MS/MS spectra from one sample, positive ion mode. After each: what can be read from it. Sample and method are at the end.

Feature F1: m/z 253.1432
57.070 <13.5>(C4H9+ (C10H12O4 lost)) 87.044 <100.0>(C4H7O2+ (C10H14O2 lost)) 97.065 <25.3>(C6H9O+ (C8H12O3 lost)) 111.080 <51.9>(C7H11O+ (C7H10O3 lost)) 123.080 <11.1>(C8H11O+ (C6H10O3 lost)) 131.070 <14.0>(C6H11O3+ (C8H10O lost)) 139.075 <36.5>(C8H11O2+ (C6H10O2 lost)) 207.139 <15.8>(C13H19O2+ (CH2O2 lost)) 219.123 <10.6> 235.133 <29.0>(C14H19O3+ (H2O lost))
Best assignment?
Ion formula C14H21O4+; adduct and structure open. Estimated probability 1.00. Elutes at 185 s.

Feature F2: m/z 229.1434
57.070 <29.8>(C4H9+ (C8H12O4 lost)) 71.086 <1.2> 99.008 <100.0>(C4H3O3+ (C8H18O lost)) 100.011 <1.2> 117.018 <31.1>(C4H5O4+ (C8H16 lost)) 119.976 <1.0> 148.088 <1.4> 173.080 <1.6> 229.142 <1.4>(C12H21O4+ precursor)
What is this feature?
Likely formula C12H20O4 ([M+H]+, ion C12H21O4+). Likely class: Fatty Acyls. Estimated probability 0.99. Elutes at 253 s.
Chance of each structure for C12H20O4 [M+H]+: bis(2-methylpropyl) (E)-but-2-enedioate, CC(C)COC(=O)C=CC(=O)OCC(C)C, p=30%; Dibutyl maleate, CCCCOC(=O)C=CC(=O)OCCCC, p=29%; bis(2-methylpropyl) 2-methylidenepropanedioate, C=C(C(=O)OCC(C)C)C(=O)OCC(C)C, p=5%; other, p=36%

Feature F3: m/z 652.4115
87.044 <14.1>(C4H7O2+) 89.060 <100.0>(C4H9O2+) 90.064 <1.5> 107.071 <1.5> 131.071 <4.2>(C6H11O3+) 133.086 <62.3> 175.096 <2.2>(C8H15O4+) 177.112 <15.7>(C8H17O4+) 447.347 <2.0> 491.121 <1.5>
What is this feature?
Level 3: C28H58O15 | [M+NH4]+ | HO-PEG14-OH or isomer | OCCOCCOCCOCCOCCOCCOCCOCCOCCOCCOCCOCCOCCOCCO. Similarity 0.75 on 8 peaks. Elutes at 184 s.

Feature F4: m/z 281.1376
57.034 <9.7>(C3H5O+) 61.029 <9.3>(C2H5O2+) 69.034 <37.2>(C4H5O+) 73.029 <14.0>(C3H5O2+) 83.049 <10.7>(C5H7O+ (C10H14O4 lost)) 85.029 <9.6>(C4H5O2+ (C11H16O3 lost)) 87.044 <54.0>(C4H7O2+ (C11H14O3 lost)) 107.086 <42.8>(C8H11+ (C7H10O5 lost)) 129.055 <13.2>(C6H9O3+ (C9H12O2 lost)) 135.080 <100.0>(C9H11O+ (C6H10O4 lost))
Which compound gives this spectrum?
Ion formula C15H21O5+; adduct and structure open. Estimated probability 1.00. Elutes at 233 s.
Chance of each structure for C15H22O6 [M+H-H2O]+: Cc1ccc(C2OC(CO)C(O)C(C(O)CO)O2)cc1C, p=27%; Cc1ccc(C2OCC(O)C(C(O)C(O)CO)O2)cc1C, p=9%; Cc1ccc(C2OCC(O)C(C(O)C(O)CO)O2)c(C)c1, p=7%; other, p=57%

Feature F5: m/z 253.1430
57.070 <7.9>(C4H9+ (C10H12O4 lost)) 69.070 <7.2>(C5H9+ (C9H12O4 lost)) 80.948 <6.7> 85.065 <5.5>(C5H9O+ (C9H12O3 lost)) 87.044 <47.9>(C4H7O2+ (C10H14O2 lost)) 95.085 <7.3>(C7H11+ (C7H10O4 lost)) 131.070 <8.2>(C6H11O3+ (C8H10O lost)) 219.123 <6.4> 235.133 <100.0>(C14H19O3+ (H2O lost)) 253.144 <11.5>(C14H21O4+ precursor)
Identity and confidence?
Ion formula probably C14H21O4+. Estimated probability 0.79. Elutes at 264 s.

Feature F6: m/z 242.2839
57.070 <15.5>(C4H9+ (C12H27N lost)) 71.086 <18.8>(C5H11+ (C11H25N lost)) 80.948 <0.8> 123.117 <0.6> 130.159 <9.7>(C8H20N+ (C8H16 lost)) 159.969 <0.7> 200.237 <0.7> 242.284 <100.0>(C16H36N+ precursor)
Identity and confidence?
Ion formula C16H36N+; adduct and structure open. Estimated probability 1.00. Elutes at 222 s.

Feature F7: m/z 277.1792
57.070 <49.6>(C4H9+) 147.044 <71.5>(C9H7O2+ (C8H18O lost)) 148.048 <2.6> 165.055 <100.0>(C9H9O3+ (C8H16 lost)) 203.106 <17.4>(C13H15O2+ (C4H10O lost)) 213.923 <5.5> 221.117 <49.8>(C13H17O3+ (C4H8 lost)) 235.169 <6.1>(C15H23O2+ (C2H2O lost)) 259.168 <5.2>(C17H23O2+ (H2O lost)) 277.179 <7.9>(C17H25O3+ precursor)
Best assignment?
Ion formula C17H25O3+; adduct and structure open. Likely class: Cinnamic acids and derivatives. Estimated probability 1.00. Elutes at 249 s.

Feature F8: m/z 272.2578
57.070 <5.1>(C4H9+) 58.066 <11.3>(C3H8N+) 86.060 <6.2>(C4H8NO+ (C12H26O lost)) 100.076 <12.5>(C5H10NO+ (C11H24O lost)) 104.071 <12.1>(C4H10NO2+ (C12H24 lost)) 195.138 <5.4> 254.248 <100.0>(C16H32NO+ (H2O lost)) 255.159 <3.3> 255.251 <7.8> 272.258 <81.3>(C16H34NO2+ precursor)
Best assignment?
Likely formula C16H33NO2 ([M+H]+, ion C16H34NO2+). Estimated probability 0.79. Elutes at 214 s.
Chance of each structure for C16H33NO2 [M+H]+: CCCCCCCCCCCCN1CCOC(O)C1 (in silico), p=11%; other, p=89%

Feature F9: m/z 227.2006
69.070 <72.6>(C5H9+ (C9H18O2 lost)) 95.086 <100.0>(C7H11+ (C7H16O2 lost)) 109.101 <98.0>(C8H13+ (C6H14O2 lost)) 121.101 <71.8>(C9H13+ (C5H14O2 lost)) 123.117 <43.3>(C9H15+ (C5H12O2 lost)) 135.117 <53.4> 149.133 <66.0>(C11H17+ (C3H10O2 lost)) 151.148 <77.2>(C11H19+ (C3H8O2 lost)) 163.940 <78.2> 191.179 <83.5>(C14H23+ (2 H2O lost))
Annotation?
Likely formula C14H26O2 ([M+H]+, ion C14H27O2+). Estimated probability 0.94. Elutes at 234 s.

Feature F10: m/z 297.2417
81.070 <6.6>(C6H9+) 87.044 <100.0>(C4H7O2+) 89.060 <11.4> 95.086 <4.5>(C7H11+) 103.039 <7.5>(C4H7O3+ (C14H26 lost)) 109.101 <7.0>(C8H13+ (C10H20O3 lost)) 149.133 <7.4>(C11H17+ (C7H16O3 lost)) 175.096 <18.3> 195.123 <7.2> 279.232 <9.9>(C18H31O2+ (H2O lost))
Annotation?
Ion formula probably C18H33O3+. Estimated probability 0.82. Elutes at 261 s.

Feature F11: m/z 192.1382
72.045 <2.7> 87.044 <17.4> 100.076 <7.8>(C5H10NO+ (C7H8 lost)) 109.065 <2.0> 118.984 <4.5> 119.049 <100.0>(C8H7O+ (C4H11N lost)) 120.052 <2.5> 128.019 <20.4> 133.064 <2.5> 192.138 <95.5>(C12H18NO+ precursor)
What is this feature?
Ion formula C12H18NO+; adduct and structure open. Likely class: Benzene and substituted derivatives. Estimated probability 1.00. Elutes at 192 s.

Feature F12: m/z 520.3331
87.044 <8.4>(C4H7O2+) 89.060 <100.0>(C4H9O2+ (piece *CCOCCO)) 131.070 <2.8>(C6H11O3+) 133.086 <54.5> 134.089 <1.3> 175.097 <1.9>(C8H15O4+) 177.112 <16.1>(C8H17O4+ (piece *CCOCCOCCOCCO)) 221.138 <1.9>(C10H21O5+ (piece *CCOCCOCCOCCOCCO)) 447.348 <2.0> 503.304 <5.9>(C22H47O12+ (NH3 lost))
What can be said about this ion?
[M+NH4]+, C22H46O12, OCCOCCOCCOCCOCCOCCOCCOCCOCCOCCOCCO, undecaethylene glycol [level 2]. Elutes at 169 s.

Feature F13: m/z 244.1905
81.070 <10.5>(C6H9+ (C7H17NO3 lost)) 83.086 <9.9>(C6H11+ (C7H15NO3 lost)) 95.085 <8.6>(C7H11+ (C6H15NO3 lost)) 97.101 <6.7>(C7H13+ (C6H13NO3 lost)) 107.085 <7.2>(C8H11+ (C5H15NO3 lost)) 163.148 <16.8>(C12H19+ (CH7NO3 lost)) 180.175 <32.1>(C12H22N+ (CH2O2 + H2O lost)) 208.169 <6.9>(C13H22NO+ (2 H2O lost)) 226.180 <100.0>(C13H24NO2+ (H2O lost)) 227.183 <7.1>
Best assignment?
Likely formula C13H25NO3 ([M+H]+, ion C13H26NO3+). Estimated probability 0.99. Elutes at 181 s.
Chance of each structure for C13H25NO3 [M+H]+: 13-amino-13-oxotridecanoic acid, NC(=O)CCCCCCCCCCCC(=O)O (in silico), p=21%; other, p=79%

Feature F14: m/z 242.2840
57.070 <38.0>(C4H9+ (C12H27N lost)) 58.074 <0.9> 69.070 <0.9> 71.086 <28.0>(C5H11+ (C11H25N lost)) 80.948 <2.8> 83.086 <0.5> 85.101 <18.1>(C6H13+ (C10H23N lost)) 159.970 <0.5> 242.284 <100.0>(C16H36N+ precursor)
Annotation?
Ion formula C16H36N+; adduct and structure open. Likely class: Organonitrogen compounds. Estimated probability 1.00. Elutes at 266 s.

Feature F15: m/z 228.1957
67.055 <28.1>(C5H7+ (C8H19NO2 lost)) 69.070 <20.8>(C5H9+ (C8H17NO2 lost)) 81.070 <41.3>(C6H9+ (C7H17NO2 lost)) 83.086 <41.3>(C6H11+ (C7H15NO2 lost)) 95.085 <100.0>(C7H11+ (C6H15NO2 lost)) 97.101 <29.1>(C7H13+ (C6H13NO2 lost)) 109.101 <64.7>(C8H13+ (C5H13NO2 lost)) 133.101 <20.7> 175.148 <67.0>(C13H19+ (2 H2O + NH3 lost)) 193.159 <28.4>(C13H21O+ (H2O + NH3 lost))
Best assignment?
Ion formula C13H26NO2+; adduct and structure open. Likely class: Fatty Acyls. Estimated probability 1.00. Elutes at 196 s.

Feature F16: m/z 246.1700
55.055 <31.6>(C4H7+ (C8H17NO4 lost)) 71.049 <61.7>(C4H7O+ (C8H17NO3 lost)) 83.086 <39.9>(C6H11+ (C6H13NO4 lost)) 109.101 <100.0>(C8H13+ (C4H11NO4 lost)) 111.080 <53.7>(C7H11O+ (C5H13NO3 lost)) 124.087 <35.8> 127.112 <63.5>(C8H15O+ (C4H9NO3 lost)) 179.107 <39.5>(C11H15O2+ (CH9NO2 lost)) 197.118 <84.2>(C11H17O3+ (CH7NO lost)) 211.133 <24.7>(C12H19O3+ (H2O + NH3 lost))
Identity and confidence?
Ion formula C12H24NO4+; adduct and structure open. Likely class: Keto acids and derivatives. Estimated probability 1.00. Elutes at 169 s.

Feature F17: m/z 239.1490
73.029 <12.8>(C3H5O2+ (C7H18O4 lost)) 87.044 <3.6> 89.060 <100.0>(C4H9O2+ (C6H14O4 lost)) 107.070 <3.7> 123.080 <2.8> 133.086 <37.9> 151.096 <3.7> 177.113 <3.6> 195.123 <10.8>(C8H19O5+ (C2H4O lost)) 239.147 <5.8>(C10H23O6+ precursor)
Best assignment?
Ion formula C10H23O6+; adduct and structure open. Estimated probability 1.00. Elutes at 172 s.

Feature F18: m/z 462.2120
69.034 <23.3>(C4H5O+) 80.948 <3.5> 89.060 <6.6>(C4H9O2+) 119.086 <100.0>(C9H11+) 129.055 <12.5>(C6H9O3+) 133.065 <8.8>(C9H9O+) 135.080 <19.2>(C9H11O+) 147.065 <25.1>(C6H11O4+) 149.060 <18.3>(C9H9O2+) 165.055 <7.8>(C9H9O3+)
What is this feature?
Likely formula C24H28O8 ([M+NH4]+, ion C24H32NO8+). Estimated probability 0.98. Elutes at 194 s.

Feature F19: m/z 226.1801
81.070 <29.8>(C6H9+ (C7H15NO2 lost)) 83.086 <29.4>(C6H11+ (C7H13NO2 lost)) 95.085 <25.4>(C7H11+ (C6H13NO2 lost)) 97.101 <16.1>(C7H13+ (C6H11NO2 lost)) 107.085 <19.4>(C8H11+ (C5H13NO2 lost)) 121.101 <19.7>(C9H13+ (C4H11NO2 lost)) 149.133 <17.8> 163.148 <30.9>(C12H19+ (CH5NO2 lost)) 180.175 <71.1>(C12H22N+ (CH2O2 lost)) 226.180 <100.0>(C13H24NO2+ precursor)
Identity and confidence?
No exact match. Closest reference: FA 13:1;O2 ([M+H-H2O]+ 227.1642), shifted by -0.9840 (+HN -O). Ion formula C13H24NO2+. Treat the relationship as a lead only. Co-elutes with F13, which gives this ion as a fragment: possibly formed in the source. Elutes at 183 s.

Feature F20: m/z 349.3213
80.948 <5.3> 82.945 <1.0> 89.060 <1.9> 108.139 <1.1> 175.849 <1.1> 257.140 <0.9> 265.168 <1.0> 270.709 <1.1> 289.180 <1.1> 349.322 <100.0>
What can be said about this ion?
Unknown. Elutes at 254 s.

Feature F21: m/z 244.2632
57.070 <10.4>(C4H9+ (C11H25NO lost)) 62.060 <17.0>(C2H8NO+ (C13H26 lost)) 69.070 <1.9>(C5H9+ (C10H25NO lost)) 71.086 <8.2>(C5H11+ (C10H23NO lost)) 83.086 <1.7>(C6H11+ (C9H23NO lost)) 85.101 <2.7>(C6H13+ (C9H21NO lost)) 95.086 <2.0>(C7H11+ (C8H23NO lost)) 97.101 <2.1>(C7H13+ (C8H21NO lost)) 226.253 <7.3>(C15H32N+ (H2O lost)) 244.263 <100.0>(C15H34NO+ precursor)
What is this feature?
Likely formula C15H33NO ([M+H]+, ion C15H34NO+). Estimated probability 0.95. Elutes at 217 s.
Chance of each structure for C15H33NO [M+H]+: 2-(tridecan-2-ylamino)ethanol, CCCCCCCCCCCC(C)NCCO, p=15%; other, p=85%

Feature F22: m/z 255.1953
87.044 <100.0>(C4H7O2+ (C11H20O lost)) 89.060 <57.3> 107.086 <20.0>(C8H11+ (C7H16O3 lost)) 109.101 <33.2>(C8H13+ (C7H14O3 lost)) 133.086 <42.5> 191.180 <27.3>(C14H23+ (CH2O2 + H2O lost)) 195.137 <33.0>(C12H19O2+ (C3H8O lost)) 219.175 <20.3>(C15H23O+ (2 H2O lost)) 237.185 <44.4>(C15H25O2+ (H2O lost)) 239.149 <43.9>
Which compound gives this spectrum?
Ion formula C15H27O3+; adduct and structure open. Estimated probability 1.00. Elutes at 220 s.

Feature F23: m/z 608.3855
87.044 <12.7>(C4H7O2+) 89.060 <100.0>(C4H9O2+) 107.071 <1.5> 131.071 <3.4> 133.086 <58.0> 175.097 <2.8> 177.112 <14.9>(C8H17O4+) 221.140 <1.4>(C10H21O5+) 447.345 <2.2> 591.354 <2.1>
Identity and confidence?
Level 3: C26H54O14 | [M+NH4]+ | HO-PEG13-OH or isomer | OCCOCCOCCOCCOCCOCCOCCOCCOCCOCCOCCOCCOCCO. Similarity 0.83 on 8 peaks. Elutes at 176 s.

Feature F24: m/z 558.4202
57.034 <9.3>(C3H5O+) 59.050 <100.0>(C3H7O+) 80.948 <1.4> 115.075 <4.4>(C6H11O2+) 117.091 <37.5>(C6H13O2+) 175.133 <13.3>(C9H19O3+) 233.174 <7.6>(C12H25O4+) 350.173 <1.3> 438.870 <1.4> 447.347 <1.8>
Which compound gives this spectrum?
[M+NH4]+ of C27H56O10: PPG (9), CC(O)COC(C)COC(C)COC(C)COC(C)COC(C)COC(C)COC(C)COC(C)CO. Likely class: Organooxygen compounds. Estimated probability 0.97. Elutes at 208 s.
Chance of each structure for C27H56O10 [M+NH4]+: PPG (9), CC(O)COC(C)COC(C)COC(C)COC(C)COC(C)COC(C)COC(C)COC(C)CO, p=97%; other, p=3%

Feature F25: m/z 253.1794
87.044 <100.0>(C4H7O2+ (C11H18O lost)) 107.086 <35.2>(C8H11+ (C7H14O3 lost)) 109.101 <52.1>(C8H13+ (C7H12O3 lost)) 119.085 <35.8>(C9H11+ (C6H14O3 lost)) 125.096 <66.2>(C8H13O+ (C7H12O2 lost)) 137.096 <43.8>(C9H13O+ (C6H12O2 lost)) 155.106 <43.3>(C9H15O2+ (C6H10O lost)) 175.148 <33.7>(C13H19+ (C2H6O3 lost)) 193.159 <38.6>(C13H21O+ (C2H4O2 lost)) 235.169 <31.3>(C15H23O2+ (H2O lost))
What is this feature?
Ion formula C15H25O3+; adduct and structure open. Estimated probability 1.00. Elutes at 210 s.

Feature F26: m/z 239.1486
73.029 <15.4>(C3H5O2+ (C7H18O4 lost)) 87.044 <4.0>(C4H7O2+ (C6H16O4 lost)) 89.060 <100.0>(C4H9O2+ (C6H14O4 lost)) 90.063 <1.2> 107.070 <3.7> 133.086 <38.5> 151.097 <3.6> 177.113 <3.6> 195.123 <10.0>(C8H19O5+ (C2H4O lost)) 239.149 <6.9>(C10H23O6+ precursor)
Best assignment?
Ion formula C10H23O6+; adduct and structure open. Likely class: Organooxygen compounds. Estimated probability 1.00. Elutes at 217 s.

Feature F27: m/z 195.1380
89.060 <56.5> 111.080 <13.6>(C7H11O+ (C5H8O lost)) 113.964 <23.7> 119.086 <16.4>(C9H11+ (C3H8O2 lost)) 121.101 <81.4>(C9H13+ (C3H6O2 lost)) 135.044 <15.0> 137.096 <100.0>(C9H13O+ (C3H6O lost)) 149.133 <22.4>(C11H17+ (CH2O2 lost)) 177.127 <27.6>(C12H17O+ (H2O lost)) 195.138 <32.4>(C12H19O2+ precursor)
What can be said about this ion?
Ion formula C12H19O2+; adduct and structure open. May be an in-source fragment. Estimated probability 1.00. Elutes at 170 s.

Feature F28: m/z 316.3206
57.070 <8.2>(C4H9+) 70.065 <3.7> 80.948 <12.2> 81.070 <3.6>(C6H9+) 88.076 <9.2> 95.085 <4.1>(C7H11+) 106.086 <29.1> 113.096 <3.5>(C7H13O+) 182.117 <9.1> 316.321 <100.0>(C19H42NO2+ precursor)
Best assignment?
Ion formula C19H42NO2+; adduct and structure open. Estimated probability 0.99. Elutes at 245 s.

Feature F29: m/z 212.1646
88.953 <34.7> 89.060 <100.0> 107.086 <40.3>(C8H11+ (C4H11NO2 lost)) 111.080 <50.0>(C7H11O+ (C5H11NO lost)) 121.101 <41.3>(C9H13+ (C3H9NO2 lost)) 123.117 <35.4>(C9H15+ (C3H7NO2 lost)) 137.096 <69.3>(C9H13O+ (C3H9NO lost)) 149.132 <49.5>(C11H17+ (CH5NO2 lost)) 195.123 <58.4> 195.138 <46.2>(C12H19O2+ (NH3 lost))
What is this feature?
Likely formula C12H18O2 ([M+NH4]+, ion C12H22NO2+). Estimated probability 0.98. Elutes at 168 s.

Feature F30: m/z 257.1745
69.034 <16.6>(C4H5O+ (C10H20O3 lost)) 85.065 <44.0>(C5H9O+ (C9H16O3 lost)) 89.060 <100.0> 93.070 <16.1>(C7H9+ (C7H16O4 lost)) 95.085 <21.2>(C7H11+ (C7H14O4 lost)) 97.065 <19.5>(C6H9O+ (C8H16O3 lost)) 99.080 <66.0>(C6H11O+ (C8H14O3 lost)) 121.101 <86.8>(C9H13+ (C5H12O4 lost)) 133.086 <50.9> 239.148 <57.4>
Identity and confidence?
Likely formula C14H24O4 ([M+H]+, ion C14H25O4+). Estimated probability 0.99. Elutes at 193 s.

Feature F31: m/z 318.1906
107.085 <67.3>(C8H11+) 135.080 <48.0>(C9H11O+ (C6H17NO5 lost)) 163.075 <100.0>(C10H11O2+ (C5H17NO4 lost)) 167.107 <16.5>(C10H15O2+ (C5H13NO4 lost)) 181.122 <96.1>(C11H17O2+ (C4H11NO4 lost)) 191.107 <9.5>(C12H15O2+ (C3H13NO4 lost)) 195.102 <18.6> 209.117 <33.3>(C12H17O3+ (C3H11NO3 lost)) 241.143 <72.0>(C13H21O4+ (C2H7NO2 lost)) 269.138 <53.0>(C14H21O5+ (CH7NO lost))
What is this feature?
Likely formula C15H24O6 ([M+NH4]+, ion C15H28NO6+). Estimated probability 0.96. Elutes at 225 s.

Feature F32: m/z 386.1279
87.044 <10.3>(C4H7O2+) 89.060 <4.4> 106.065 <4.6>(C7H8N+) 108.044 <4.8>(C6H6NO+) 156.011 <8.8>(C6H6NO2S+) 229.108 <45.0>(C12H13N4O+ (C6H7NO2S lost)) 230.116 <23.0>(C12H14N4O+•) 231.124 <24.6>(C12H15N4O+ (C6H5NO2S lost)) 320.150 <5.5>(C18H18N5O+ (H2O2S lost)) 386.128 <100.0>(C18H20N5O3S+ precursor)
Which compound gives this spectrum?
Likely formula C18H19N5O3S ([M+H]+, ion C18H20N5O3S+). Likely class: Benzene and substituted derivatives. Estimated probability 0.95. Elutes at 217 s.

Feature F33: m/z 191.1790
83.086 <16.0>(C6H11+ (C8H12 lost)) 93.070 <18.9>(C7H9+ (C7H14 lost)) 105.070 <11.0>(C8H9+ (C6H14 lost)) 107.086 <45.3>(C8H11+ (C6H12 lost)) 119.085 <23.7>(C9H11+ (C5H12 lost)) 121.101 <31.0>(C9H13+ (C5H10 lost)) 128.019 <12.1> 135.117 <100.0>(C10H15+ (C4H8 lost)) 149.132 <10.9>(C11H17+ (C3H6 lost)) 191.179 <18.4>(C14H23+ precursor)
Which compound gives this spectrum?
Ion formula C14H23+; adduct and structure open. May be an in-source fragment. Estimated probability 1.00. Elutes at 232 s.

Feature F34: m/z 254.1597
57.070 <4.5>(C4H9+ (C6H15NO6 lost)) 59.050 <3.9> 87.044 <100.0>(C4H7O2+ (C6H17NO4 lost)) 109.101 <4.7>(C8H13+ (C2H11NO6 lost)) 131.070 <15.6>(C6H11O3+ (C4H13NO3 lost)) 137.096 <4.4>(C9H13O+ (CH11NO5 lost)) 139.075 <3.9> 149.132 <4.4> 195.138 <24.6> 219.123 <10.8>(C10H19O5+ (H2O + NH3 lost))
Annotation?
Likely formula C10H20O6 ([M+NH4]+, ion C10H24NO6+). Estimated probability 0.94. Elutes at 177 s.
Chance of each structure for C10H20O6 [M+NH4]+: O=CCOCCOCCOCCOCCO, p=7%; 2-[2-[2-(2-hydroxyethoxy)ethoxy]ethoxy]ethyl acetate, CC(=O)OCCOCCOCCOCCO (in silico), p=3%; other, p=90%

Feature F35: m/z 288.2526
57.070 <12.5>(C4H9+) 83.085 <10.9>(C6H11+) 88.076 <51.0>(C4H10NO+) 90.977 <18.6> 95.085 <17.2>(C7H11+ (C9H23NO3 lost)) 106.086 <100.0>(C4H12NO2+ (C12H22O lost)) 109.101 <11.2>(C8H13+ (C8H21NO3 lost)) 135.117 <36.7>(C10H15+ (C6H19NO3 lost)) 153.127 <18.1>(C10H17O+ (C6H17NO2 lost)) 242.907 <16.8>
What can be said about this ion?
Likely formula C16H33NO3 ([M+H]+, ion C16H34NO3+). Estimated probability 0.96. Elutes at 234 s.
Chance of each structure for C16H33NO3 [M+H]+: Lauryl diethanolamide, CCCCCCCCCCCC(=O)N(CCO)CCO, p=43%; N-[2-(2-hydroxyethoxy)ethyl]dodecanamide, CCCCCCCCCCCC(=O)NCCOCCO, p=4%; other, p=53%

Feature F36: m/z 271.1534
57.071 <17.2>(C4H9+) 95.086 <17.6>(C7H11+ (C7H12O5 lost)) 97.065 <42.7>(C6H9O+ (C8H14O4 lost)) 99.044 <100.0>(C5H7O2+ (C9H16O3 lost)) 123.081 <18.1>(C8H11O+ (C6H12O4 lost)) 153.091 <25.2>(C9H13O2+ (C5H10O3 lost)) 157.086 <30.9>(C8H13O3+ (C6H10O2 lost)) 169.086 <59.5>(C9H13O3+ (C5H10O2 lost)) 197.081 <50.7>(C10H13O4+ (C4H10O lost)) 253.144 <48.6>(C14H21O4+ (H2O lost))
What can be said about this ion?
Ion formula C14H23O5+; adduct and structure open. Estimated probability 0.99. Elutes at 187 s.

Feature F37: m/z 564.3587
87.044 <9.7>(C4H7O2+) 89.060 <100.0>(C4H9O2+ (piece *CCOCCO)) 107.070 <1.3> 131.070 <3.3>(C6H11O3+) 133.086 <57.8> 175.097 <2.2>(C8H15O4+) 177.112 <13.4>(C8H17O4+ (piece *CCOCCOCCOCCO)) 221.138 <2.4>(C10H21O5+ (piece *CCOCCOCCOCCOCCO)) 447.346 <2.4> 547.329 <3.2>
Best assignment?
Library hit: dodecaethylene glycol; C24H50O13; [M+NH4]+; OCCOCCOCCOCCOCCOCCOCCOCCOCCOCCOCCOCCO. A positional isomer or stereoisomer could give the same spectrum. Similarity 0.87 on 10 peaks. Elutes at 184 s.

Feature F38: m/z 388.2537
87.044 <4.8>(C4H7O2+) 89.060 <100.0>(C4H9O2+ (piece *CCOCCO)) 131.071 <1.6> 133.086 <66.6> 134.089 <3.8> 177.112 <16.1>(C8H17O4+ (piece *CCOCCOCCOCCO)) 221.138 <1.6> 284.258 <1.5> 327.202 <3.1> 371.227 <20.7>(C16H35O9+ (NH3 lost))
Identity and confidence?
[M+NH4]+ of C16H34O9: Octaethylene glycol, OCCOCCOCCOCCOCCOCCOCCOCCO. Likely class: Organooxygen compounds. Estimated probability 0.90. Elutes at 192 s.
Chance of each structure for C16H34O9 [M+NH4]+: Octaethylene glycol, OCCOCCOCCOCCOCCOCCOCCOCCO, p=90%; other, p=10%

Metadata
Source given for the study: environmental samples
Mass spectrometer: Q Exactive
Preparation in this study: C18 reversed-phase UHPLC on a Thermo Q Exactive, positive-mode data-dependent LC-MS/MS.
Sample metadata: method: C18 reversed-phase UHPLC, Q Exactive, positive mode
Dataset: EMP 500 Metabolomics
MassIVE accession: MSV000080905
